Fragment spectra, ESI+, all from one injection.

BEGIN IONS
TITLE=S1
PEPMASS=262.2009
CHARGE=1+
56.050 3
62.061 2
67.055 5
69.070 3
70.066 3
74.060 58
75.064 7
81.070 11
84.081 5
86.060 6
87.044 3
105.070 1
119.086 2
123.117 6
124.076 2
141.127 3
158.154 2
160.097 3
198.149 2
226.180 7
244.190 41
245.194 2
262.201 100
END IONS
Ion C13H28NO4+, likely [M+H]+ of C13H27NO4; structure open. Confidence 0.83. It comes off at 2.4 min.

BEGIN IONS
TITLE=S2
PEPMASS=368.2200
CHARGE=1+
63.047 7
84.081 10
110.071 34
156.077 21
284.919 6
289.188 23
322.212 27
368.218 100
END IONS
Ion C18H30N3O5+, likely [M+H]+ of C18H29N3O5; structure open. Confidence 0.92. It comes off at 2.4 min.
Structure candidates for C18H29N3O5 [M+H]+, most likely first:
21% O=C(O)CCCCCCCCCCC(=O)NC(Cc1cnc[nH]1)C(=O)O (in silico)
79% none of these

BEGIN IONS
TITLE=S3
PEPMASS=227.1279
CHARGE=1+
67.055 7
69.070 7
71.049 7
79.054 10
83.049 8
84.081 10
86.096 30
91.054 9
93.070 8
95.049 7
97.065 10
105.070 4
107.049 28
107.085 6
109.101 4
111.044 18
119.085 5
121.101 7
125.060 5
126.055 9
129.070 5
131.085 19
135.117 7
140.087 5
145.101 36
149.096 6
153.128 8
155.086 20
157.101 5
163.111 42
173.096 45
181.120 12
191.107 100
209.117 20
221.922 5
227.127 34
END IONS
Level 4: C12H19O4+. It comes off at 2.5 min.

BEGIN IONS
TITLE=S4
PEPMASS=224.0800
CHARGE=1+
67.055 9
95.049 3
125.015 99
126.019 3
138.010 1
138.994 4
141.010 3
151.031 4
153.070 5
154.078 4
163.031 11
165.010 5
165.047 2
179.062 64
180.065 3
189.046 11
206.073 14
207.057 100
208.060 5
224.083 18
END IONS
Not annotated. It comes off at 2.5 min.

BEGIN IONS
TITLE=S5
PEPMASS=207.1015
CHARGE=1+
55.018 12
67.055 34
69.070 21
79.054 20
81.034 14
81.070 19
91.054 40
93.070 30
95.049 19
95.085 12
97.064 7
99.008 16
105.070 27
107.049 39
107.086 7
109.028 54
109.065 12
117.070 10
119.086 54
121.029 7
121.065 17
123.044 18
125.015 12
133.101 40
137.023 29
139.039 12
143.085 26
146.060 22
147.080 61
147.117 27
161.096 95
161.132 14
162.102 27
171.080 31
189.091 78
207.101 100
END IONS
Ion formula C12H15O3+; adduct and structure open. Confidence 1.00. It comes off at 2.6 min.

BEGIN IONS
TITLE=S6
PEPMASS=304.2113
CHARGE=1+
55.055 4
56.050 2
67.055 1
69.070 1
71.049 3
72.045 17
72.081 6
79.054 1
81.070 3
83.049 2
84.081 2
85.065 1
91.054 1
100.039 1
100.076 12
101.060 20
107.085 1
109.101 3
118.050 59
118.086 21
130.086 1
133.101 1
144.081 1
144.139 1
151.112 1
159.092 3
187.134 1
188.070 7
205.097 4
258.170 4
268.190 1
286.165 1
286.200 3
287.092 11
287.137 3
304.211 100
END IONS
Tentative composition C15H30NO5+. Confidence 0.59. It comes off at 2.3 min.

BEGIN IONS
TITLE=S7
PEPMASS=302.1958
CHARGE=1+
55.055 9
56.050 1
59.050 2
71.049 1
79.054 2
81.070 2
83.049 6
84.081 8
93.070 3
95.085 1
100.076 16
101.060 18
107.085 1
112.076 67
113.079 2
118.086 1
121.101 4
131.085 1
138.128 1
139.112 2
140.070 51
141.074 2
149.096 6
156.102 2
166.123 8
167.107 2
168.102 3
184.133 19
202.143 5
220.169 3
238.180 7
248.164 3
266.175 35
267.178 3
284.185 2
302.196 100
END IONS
Ion formula C15H28NO5+; adduct and structure open. Confidence 1.00. It comes off at 2.6 min.

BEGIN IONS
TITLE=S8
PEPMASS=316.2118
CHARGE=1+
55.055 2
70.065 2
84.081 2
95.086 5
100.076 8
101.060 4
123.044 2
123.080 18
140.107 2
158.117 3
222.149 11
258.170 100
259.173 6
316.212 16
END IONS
Tentative composition C16H30NO5+. Confidence 0.66. It comes off at 2.5 min.

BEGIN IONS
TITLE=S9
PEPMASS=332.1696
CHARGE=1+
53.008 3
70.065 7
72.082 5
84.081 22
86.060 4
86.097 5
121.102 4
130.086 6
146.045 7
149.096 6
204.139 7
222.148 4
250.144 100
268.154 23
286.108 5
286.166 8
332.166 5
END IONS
Ion formula C15H26NO7+; adduct and structure open. Class: Carboxylic acids and derivatives. Confidence 1.00. It comes off at 2.4 min.

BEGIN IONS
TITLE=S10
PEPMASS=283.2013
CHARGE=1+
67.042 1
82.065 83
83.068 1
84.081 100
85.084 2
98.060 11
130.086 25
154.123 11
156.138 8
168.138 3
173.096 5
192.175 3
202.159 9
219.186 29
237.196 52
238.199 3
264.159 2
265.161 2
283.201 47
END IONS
Ion formula C15H27N2O3+; adduct and structure open. Class: Carboxylic acids and derivatives. Confidence 0.96. It comes off at 2.6 min.

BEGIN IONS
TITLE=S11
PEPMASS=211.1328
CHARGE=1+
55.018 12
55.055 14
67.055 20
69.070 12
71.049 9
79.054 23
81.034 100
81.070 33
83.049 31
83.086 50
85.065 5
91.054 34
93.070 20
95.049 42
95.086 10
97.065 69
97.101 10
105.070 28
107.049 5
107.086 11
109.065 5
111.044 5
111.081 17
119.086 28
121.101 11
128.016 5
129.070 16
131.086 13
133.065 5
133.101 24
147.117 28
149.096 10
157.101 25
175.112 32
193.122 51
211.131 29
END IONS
Ion formula C12H19O3+; adduct and structure open. Confidence 1.00. It comes off at 2.4 min.
Structure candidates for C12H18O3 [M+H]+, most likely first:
47% 2-furan-octanoic acid, O=C(O)CCCCCCCc1ccco1
53% none of these

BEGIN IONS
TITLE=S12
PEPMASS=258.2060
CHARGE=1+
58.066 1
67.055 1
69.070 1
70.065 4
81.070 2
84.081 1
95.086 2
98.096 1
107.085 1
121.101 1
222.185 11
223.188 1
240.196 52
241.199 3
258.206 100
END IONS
Ion C14H28NO3+, likely [M+H]+ of C14H27NO3; structure open. Confidence 0.95. It comes off at 2.6 min.
Structure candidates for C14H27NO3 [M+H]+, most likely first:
21% CC1NC(CCCCCCCC(=O)O)CCC1O
79% none of these

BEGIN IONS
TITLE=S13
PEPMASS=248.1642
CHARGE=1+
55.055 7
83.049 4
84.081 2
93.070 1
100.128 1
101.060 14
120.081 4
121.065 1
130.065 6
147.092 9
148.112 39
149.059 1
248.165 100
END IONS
Ion formula C15H22NO2+; adduct and structure open. Confidence 1.00. It comes off at 2.4 min.

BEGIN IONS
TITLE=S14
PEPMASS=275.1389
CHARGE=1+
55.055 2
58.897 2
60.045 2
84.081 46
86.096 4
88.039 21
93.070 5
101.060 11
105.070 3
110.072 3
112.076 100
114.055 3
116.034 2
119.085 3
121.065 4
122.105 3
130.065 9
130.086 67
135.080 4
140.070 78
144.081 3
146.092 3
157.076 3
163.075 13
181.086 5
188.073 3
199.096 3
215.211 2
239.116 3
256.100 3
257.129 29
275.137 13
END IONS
Ion C15H19N2O3+, likely [M+H]+ of C15H18N2O3; structure open. Confidence 0.95. It comes off at 2.5 min.
Structure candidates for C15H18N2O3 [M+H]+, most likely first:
10% O=C(O)CCCCNCC(=O)c1c[nH]c2ccccc12 (in silico)
90% none of these

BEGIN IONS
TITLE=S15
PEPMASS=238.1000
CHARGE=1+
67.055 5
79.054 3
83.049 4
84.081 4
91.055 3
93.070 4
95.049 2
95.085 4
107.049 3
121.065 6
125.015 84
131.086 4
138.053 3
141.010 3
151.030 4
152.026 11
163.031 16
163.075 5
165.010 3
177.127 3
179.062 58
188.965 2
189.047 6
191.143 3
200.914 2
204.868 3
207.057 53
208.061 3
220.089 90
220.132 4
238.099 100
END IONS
Ketamine, C13H16ClNO, [M+H]+, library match (level 2). SMILES c1ccc(Cl)c(C2(NC)CCCCC2=O)c1. It comes off at 2.6 min.

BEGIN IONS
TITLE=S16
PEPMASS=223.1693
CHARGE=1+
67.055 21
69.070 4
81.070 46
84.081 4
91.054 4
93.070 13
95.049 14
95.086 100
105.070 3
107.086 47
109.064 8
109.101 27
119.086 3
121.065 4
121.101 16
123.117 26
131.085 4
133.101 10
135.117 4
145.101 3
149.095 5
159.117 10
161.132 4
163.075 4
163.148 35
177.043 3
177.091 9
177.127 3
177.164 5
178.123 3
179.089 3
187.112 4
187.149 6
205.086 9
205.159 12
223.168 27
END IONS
Ion formula C14H23O2+; adduct and structure open. Confidence 1.00. It comes off at 2.6 min.

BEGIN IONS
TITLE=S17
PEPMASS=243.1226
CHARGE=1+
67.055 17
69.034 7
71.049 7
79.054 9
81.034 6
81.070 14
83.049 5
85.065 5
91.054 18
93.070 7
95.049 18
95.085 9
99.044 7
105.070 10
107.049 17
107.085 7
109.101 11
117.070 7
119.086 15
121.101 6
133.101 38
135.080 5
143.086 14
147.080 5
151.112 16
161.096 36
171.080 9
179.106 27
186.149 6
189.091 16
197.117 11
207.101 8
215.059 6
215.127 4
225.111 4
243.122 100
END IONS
Level 4: C12H18O5 | [M+H]+. It comes off at 2.4 min.

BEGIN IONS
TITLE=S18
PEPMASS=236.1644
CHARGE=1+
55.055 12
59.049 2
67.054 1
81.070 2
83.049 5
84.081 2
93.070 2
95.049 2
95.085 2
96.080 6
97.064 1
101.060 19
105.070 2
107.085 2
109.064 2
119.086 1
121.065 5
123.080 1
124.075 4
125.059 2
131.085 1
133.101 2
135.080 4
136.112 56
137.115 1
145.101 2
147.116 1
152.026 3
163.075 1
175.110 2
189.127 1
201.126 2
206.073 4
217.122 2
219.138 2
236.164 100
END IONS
Ion formula C14H22NO2+; adduct and structure open. Confidence 1.00. It comes off at 2.5 min.

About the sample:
Organism: Mus musculus
Instrument: Q Exactive
Time: surgery
Treatment: BBS (control)
Extract: methanol-water (1:1)
Material: stool
Strain: C57BL/6N
Method: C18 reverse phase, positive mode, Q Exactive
Latitude and longitude as deposited: 42.06 N, 87.67 W
Sleep: ad libitum
Dataset: ONR Primary - Stool
